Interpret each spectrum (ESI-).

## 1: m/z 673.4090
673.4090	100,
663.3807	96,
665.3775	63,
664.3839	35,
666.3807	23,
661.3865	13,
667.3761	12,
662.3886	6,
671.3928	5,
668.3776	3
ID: No annotation.

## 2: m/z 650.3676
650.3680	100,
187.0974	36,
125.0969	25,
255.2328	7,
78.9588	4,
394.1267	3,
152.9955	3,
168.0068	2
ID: C31H57NO11P-; most likely C31H58NO11P as [M-H]-. No structure assigned. Class: Glycerophospholipids.
Ranked candidates for C31H58NO11P [M-H]-: 19% CCCCCCCCCCCCCCCC(=O)OCC(COP(=O)(O)OCCNC=O)OC(=O)CCCCCCCC(=O)O (in silico); 81% none of these
Annotated peaks: 78.9588 O3P-; 125.0969 C8H13O-; 152.9955 C3H6O5P-; 168.0068 C3H7NO5P-; 187.0974 C9H15O4-; 255.2328 C16H31O2-; 394.1267 C15H25NO9P-; 650.3680 C31H57NO11P- (precursor)

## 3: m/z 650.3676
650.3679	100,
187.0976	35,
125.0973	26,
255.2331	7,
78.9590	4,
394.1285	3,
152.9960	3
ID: C31H57NO11P-; most likely C31H58NO11P as [M-H]-. No structure assigned. Class: Glycerophospholipids.
Ranked candidates for C31H58NO11P [M-H]-: 19% CCCCCCCCCCCCCCCC(=O)OCC(COP(=O)(O)OCCNC=O)OC(=O)CCCCCCCC(=O)O (in silico); 81% none of these
Annotated peaks: 78.9590 O3P-; 125.0973 C8H13O-; 152.9960 C3H6O5P-; 187.0976 C9H15O4-; 255.2331 C16H31O2-; 650.3679 C31H57NO11P- (precursor)
